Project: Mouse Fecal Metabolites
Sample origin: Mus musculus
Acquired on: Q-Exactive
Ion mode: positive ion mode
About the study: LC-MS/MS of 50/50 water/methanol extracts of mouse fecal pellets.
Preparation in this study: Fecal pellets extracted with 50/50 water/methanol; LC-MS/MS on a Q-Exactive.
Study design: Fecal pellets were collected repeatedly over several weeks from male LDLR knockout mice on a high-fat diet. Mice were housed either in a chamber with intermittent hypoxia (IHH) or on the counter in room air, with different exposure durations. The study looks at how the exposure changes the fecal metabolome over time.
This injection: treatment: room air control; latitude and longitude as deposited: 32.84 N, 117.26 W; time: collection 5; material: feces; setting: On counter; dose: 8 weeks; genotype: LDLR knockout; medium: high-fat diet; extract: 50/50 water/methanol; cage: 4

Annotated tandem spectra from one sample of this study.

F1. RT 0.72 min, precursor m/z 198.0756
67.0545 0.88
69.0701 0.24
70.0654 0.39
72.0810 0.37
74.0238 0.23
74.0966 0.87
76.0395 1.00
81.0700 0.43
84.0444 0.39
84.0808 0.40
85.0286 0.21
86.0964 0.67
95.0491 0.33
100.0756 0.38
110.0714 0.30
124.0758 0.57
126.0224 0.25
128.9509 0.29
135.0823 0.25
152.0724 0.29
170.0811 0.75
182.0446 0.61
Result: The ion is C9H12NO4+. (p = 0.97).
Peaks:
- 67.0545 C5H7+
- 69.0701 C5H9+
- 70.0654 C4H8N+
- 74.0238 C2H4NO2+
- 76.0395 C2H6NO2+
- 81.0700 C6H9+
- 84.0444 C4H6NO+
- 84.0808 C5H10N+
- 85.0286 C4H5O2+
- 95.0491 C6H7O+
- 100.0756 C5H10NO+ (loss of C4H2O3)
- 124.0758 C7H10NO+ (loss of C2H2O3)
- 170.0811 C8H12NO3+ (loss of CO)
- 182.0446 C8H8NO4+ (loss of CH4)

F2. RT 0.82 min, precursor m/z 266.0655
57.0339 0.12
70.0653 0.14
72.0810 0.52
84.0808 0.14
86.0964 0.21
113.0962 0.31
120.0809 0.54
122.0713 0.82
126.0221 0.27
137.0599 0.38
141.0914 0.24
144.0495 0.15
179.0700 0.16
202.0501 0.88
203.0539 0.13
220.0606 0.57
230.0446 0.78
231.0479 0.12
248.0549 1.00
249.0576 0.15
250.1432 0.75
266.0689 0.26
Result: The ion is C12H12NO6+. (p = 0.99).
Peaks:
- 57.0339 C3H5O+
- 70.0653 C4H8N+
- 120.0809 C8H10N+
- 137.0599 C8H9O2+
- 179.0700 C10H11O3+ (loss of C2HNO3)
- 202.0501 C11H8NO3+ (loss of CH2O2 + H2O)
- 220.0606 C11H10NO4+ (loss of CH2O2)
- 230.0446 C12H8NO4+ (loss of 2 H2O)
- 248.0549 C12H10NO5+ (loss of H2O)
- 266.0689 C12H12NO6+ (precursor)

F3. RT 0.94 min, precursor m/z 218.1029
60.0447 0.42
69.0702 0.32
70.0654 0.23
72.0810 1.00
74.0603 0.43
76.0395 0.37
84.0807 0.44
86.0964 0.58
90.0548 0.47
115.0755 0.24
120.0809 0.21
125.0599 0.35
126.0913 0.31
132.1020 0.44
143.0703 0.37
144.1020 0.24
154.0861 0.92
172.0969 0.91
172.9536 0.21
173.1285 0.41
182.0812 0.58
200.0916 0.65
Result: Likely formula C9H15NO5 ([M+H]+, ion C9H16NO5+). (p = 0.77).
Peaks:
- 60.0447 C2H6NO+
- 69.0702 C5H9+
- 70.0654 C4H8N+
- 72.0810 C4H10N+
- 74.0603 C3H8NO+
- 76.0395 C2H6NO2+
- 84.0807 C5H10N+
- 86.0964 C5H12N+
- 90.0548 C3H8NO2+
- 115.0755 C6H11O2+
- 120.0809 C8H10N+ (loss of CH6O5)
- 125.0599 C7H9O2+ (loss of C2H7NO3)
- 126.0913 C7H12NO+ (loss of C2H4O4)
- 132.1020 C6H14NO2+ (loss of C3H2O3)
- 143.0703 C7H11O3+ (loss of C2H5NO2)
- 144.1020 C7H14NO2+ (loss of C2H2O3)
- 154.0861 C8H12NO2+ (loss of CH2O2 + H2O)
- 172.0969 C8H14NO3+ (loss of CH2O2)
- 182.0812 C9H12NO3+ (loss of 2 H2O)
- 200.0916 C9H14NO4+ (loss of H2O)

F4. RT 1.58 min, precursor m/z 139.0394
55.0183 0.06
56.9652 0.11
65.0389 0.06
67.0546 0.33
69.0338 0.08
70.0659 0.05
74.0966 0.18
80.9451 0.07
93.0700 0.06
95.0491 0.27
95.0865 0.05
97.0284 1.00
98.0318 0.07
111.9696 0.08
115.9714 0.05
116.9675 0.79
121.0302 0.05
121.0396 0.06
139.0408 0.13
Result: The ion is C7H7O3+. (p = 0.98).
Peaks:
- 55.0183 C3H3O+ (loss of C4H4O2)
- 65.0389 C5H5+ (loss of C2H2O3)
- 67.0546 C5H7+ (loss of C2O3)
- 69.0338 C4H5O+ (loss of C3H2O2)
- 95.0491 C6H7O+ (loss of CO2)
- 97.0284 C5H5O2+ (loss of C2H2O)

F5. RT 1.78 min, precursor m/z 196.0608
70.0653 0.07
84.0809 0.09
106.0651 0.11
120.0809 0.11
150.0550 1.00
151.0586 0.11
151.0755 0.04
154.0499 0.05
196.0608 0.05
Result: Likely formula C9H9NO4 ([M+H]+, ion C9H10NO4+). (p = 0.96).
Peaks:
- 106.0651 C7H8N+ (loss of C2H2O4)
- 150.0550 C8H8NO2+ (loss of CH2O2)
- 154.0499 C7H8NO3+ (loss of C2H2O)
- 196.0608 C9H10NO4+ (precursor)

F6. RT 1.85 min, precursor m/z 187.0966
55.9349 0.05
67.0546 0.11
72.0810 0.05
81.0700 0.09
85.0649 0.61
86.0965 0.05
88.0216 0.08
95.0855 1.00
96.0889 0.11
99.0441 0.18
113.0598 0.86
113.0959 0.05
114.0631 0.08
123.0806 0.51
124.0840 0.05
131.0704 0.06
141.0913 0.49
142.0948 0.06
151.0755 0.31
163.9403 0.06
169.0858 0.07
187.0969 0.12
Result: Best ion formula, uncertain: C9H15O4+. (p = 0.59).
Peaks:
- 67.0546 C5H7+
- 81.0700 C6H9+
- 85.0649 C5H9O+
- 95.0855 C7H11+ (loss of C2H4O4)
- 99.0441 C5H7O2+ (loss of C4H8O2)
- 113.0598 C6H9O2+ (loss of C3H6O2)
- 113.0959 C7H13O+ (loss of C2H2O3)
- 123.0806 C8H11O+ (loss of CH2O2 + H2O)
- 131.0704 C6H11O3+ (loss of C3H4O)
- 141.0913 C8H13O2+ (loss of CH2O2)
- 151.0755 C9H11O2+ (loss of 2 H2O)
- 169.0858 C9H13O3+ (loss of H2O)
- 187.0969 C9H15O4+ (precursor)

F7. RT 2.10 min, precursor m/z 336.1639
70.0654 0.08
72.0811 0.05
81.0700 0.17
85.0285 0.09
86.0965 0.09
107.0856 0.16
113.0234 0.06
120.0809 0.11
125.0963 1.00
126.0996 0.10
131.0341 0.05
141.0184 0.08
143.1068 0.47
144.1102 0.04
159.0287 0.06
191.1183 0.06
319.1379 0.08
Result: Likely formula C14H22O8 ([M+NH4]+, ion C14H26NO8+). (p = 0.97).
Peaks:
- 81.0700 C6H9+
- 85.0285 C4H5O2+
- 107.0856 C8H11+
- 113.0234 C5H5O3+
- 125.0963 C8H13O+
- 131.0341 C5H7O4+
- 141.0184 C6H5O4+
- 143.1068 C8H15O2+
- 159.0287 C6H7O5+
- 319.1379 C14H23O8+ (loss of NH3)

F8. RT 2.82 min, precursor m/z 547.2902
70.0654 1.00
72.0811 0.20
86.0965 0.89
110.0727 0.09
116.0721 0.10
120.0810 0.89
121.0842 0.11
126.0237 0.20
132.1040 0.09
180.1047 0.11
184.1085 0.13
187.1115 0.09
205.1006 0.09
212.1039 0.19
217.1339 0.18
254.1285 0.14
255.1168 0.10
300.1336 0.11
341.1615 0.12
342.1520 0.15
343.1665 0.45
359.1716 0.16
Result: Likely formula C26H38N6O7 ([M+H]+, ion C26H39N6O7+). Class: Polypeptides. (p = 0.96).
Peaks:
- 70.0654 C4H8N+
- 72.0811 C4H10N+
- 86.0965 C5H12N+
- 120.0810 C8H10N+
- 184.1085 C8H14N3O2+
- 187.1115 C13H15O+
- 205.1006 C16H13+
- 212.1039 C9H14N3O3+
- 217.1339 C13H17N2O+
- 254.1285 C15H16N3O+
- 255.1168 C20H15+
- 300.1336 C16H18N3O3+
- 342.1520 C14H22N4O6+•
- 343.1665 C19H23N2O4+
- 359.1716 C18H23N4O4+

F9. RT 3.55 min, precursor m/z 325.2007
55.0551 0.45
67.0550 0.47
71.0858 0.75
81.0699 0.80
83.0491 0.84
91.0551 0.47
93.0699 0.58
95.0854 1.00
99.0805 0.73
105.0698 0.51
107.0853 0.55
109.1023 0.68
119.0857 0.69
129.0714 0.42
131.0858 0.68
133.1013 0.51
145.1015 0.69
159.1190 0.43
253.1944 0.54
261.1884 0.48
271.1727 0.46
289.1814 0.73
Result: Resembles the [M+H-H2O]+ spectrum of FA 18:2;O3 (m/z 311.2217); the precursor differs by +O -H2. That gives C18H29O5+. The link is tentative.
Peaks:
- 55.0551 C4H7+
- 67.0550 C5H7+
- 81.0699 C6H9+
- 83.0491 C5H7O+
- 91.0551 C7H7+
- 93.0699 C7H9+
- 95.0854 C7H11+
- 105.0698 C8H9+
- 107.0853 C8H11+
- 109.1023 C8H13+
- 119.0857 C9H11+
- 131.0858 C10H11+
- 133.1013 C10H13+
- 145.1015 C11H13+
- 289.1814 C18H25O3+ (loss of 2 H2O)

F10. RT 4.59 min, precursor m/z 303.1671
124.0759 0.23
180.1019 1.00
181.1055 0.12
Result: No confident match or formula.

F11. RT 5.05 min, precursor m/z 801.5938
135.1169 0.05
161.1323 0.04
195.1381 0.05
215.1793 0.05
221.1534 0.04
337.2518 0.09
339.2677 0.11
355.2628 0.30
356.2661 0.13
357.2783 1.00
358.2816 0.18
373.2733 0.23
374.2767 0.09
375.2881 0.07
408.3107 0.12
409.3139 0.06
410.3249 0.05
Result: No confident match or formula.

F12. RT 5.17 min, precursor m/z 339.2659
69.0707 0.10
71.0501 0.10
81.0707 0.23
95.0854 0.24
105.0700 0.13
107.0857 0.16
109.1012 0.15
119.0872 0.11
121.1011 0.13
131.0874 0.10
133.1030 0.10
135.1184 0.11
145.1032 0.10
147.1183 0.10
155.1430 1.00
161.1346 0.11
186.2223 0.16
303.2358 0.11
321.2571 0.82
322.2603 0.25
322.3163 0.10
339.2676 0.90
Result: The ion is C24H35O+. (p = 0.99).
Peaks:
- 69.0707 C5H9+
- 71.0501 C4H7O+
- 81.0707 C6H9+
- 95.0854 C7H11+
- 105.0700 C8H9+
- 107.0857 C8H11+
- 109.1012 C8H13+
- 121.1011 C9H13+
- 155.1430 C10H19O+
- 321.2571 C24H33+ (loss of H2O)
- 339.2676 C24H35O+ (precursor)

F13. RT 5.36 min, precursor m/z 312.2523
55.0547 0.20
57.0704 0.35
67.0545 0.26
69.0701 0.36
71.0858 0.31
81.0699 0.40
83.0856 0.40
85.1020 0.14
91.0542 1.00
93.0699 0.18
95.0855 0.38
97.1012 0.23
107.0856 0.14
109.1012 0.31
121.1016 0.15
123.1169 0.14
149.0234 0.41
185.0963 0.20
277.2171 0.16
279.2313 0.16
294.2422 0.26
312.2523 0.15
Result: The ion is C18H34NO3+. (p = 0.97).
Peaks:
- 55.0547 C4H7+
- 57.0704 C4H9+
- 67.0545 C5H7+
- 69.0701 C5H9+
- 71.0858 C5H11+
- 81.0699 C6H9+
- 83.0856 C6H11+
- 85.1020 C6H13+
- 91.0542 C7H7+
- 93.0699 C7H9+
- 95.0855 C7H11+
- 97.1012 C7H13+
- 107.0856 C8H11+
- 109.1012 C8H13+
- 121.1016 C9H13+
- 123.1169 C9H15+
- 277.2171 C18H29O2+ (loss of H2O + NH3)
- 294.2422 C18H32NO2+ (loss of H2O)
- 312.2523 C18H34NO3+ (precursor)

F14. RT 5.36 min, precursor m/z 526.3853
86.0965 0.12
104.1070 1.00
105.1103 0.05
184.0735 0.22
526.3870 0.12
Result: The ion is C26H57NO7P+. (p = 1.00).
Peaks:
- 86.0965 C5H12N+
- 104.1070 C5H14NO+
- 184.0735 C5H15NO4P+
- 526.3870 C26H57NO7P+ (precursor)

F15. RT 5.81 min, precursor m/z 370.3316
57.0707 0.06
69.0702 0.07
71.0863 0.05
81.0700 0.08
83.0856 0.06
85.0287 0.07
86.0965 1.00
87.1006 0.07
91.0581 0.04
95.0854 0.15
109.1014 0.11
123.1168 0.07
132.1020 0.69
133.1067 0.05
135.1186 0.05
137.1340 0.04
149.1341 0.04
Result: Likely formula C22H43NO3 ([M+H]+, ion C22H44NO3+). (p = 0.96).
Ranked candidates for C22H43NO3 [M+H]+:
- Leu-C16:0, CCCCCCCCCCCCCCCC(=O)NC(CC(C)C)C(=O)O 0.30
- N-Palmitoyl isoleucine, CCCCCCCCCCCCCCCC(=O)NC(C(=O)O)C(C)CC 0.09
- something else 0.61
Peaks:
- 57.0707 C4H9+
- 69.0702 C5H9+
- 71.0863 C5H11+
- 81.0700 C6H9+
- 83.0856 C6H11+
- 85.0287 C4H5O2+
- 86.0965 C5H12N+
- 95.0854 C7H11+
- 109.1014 C8H13+
- 123.1168 C9H15+
- 132.1020 C6H14NO2+
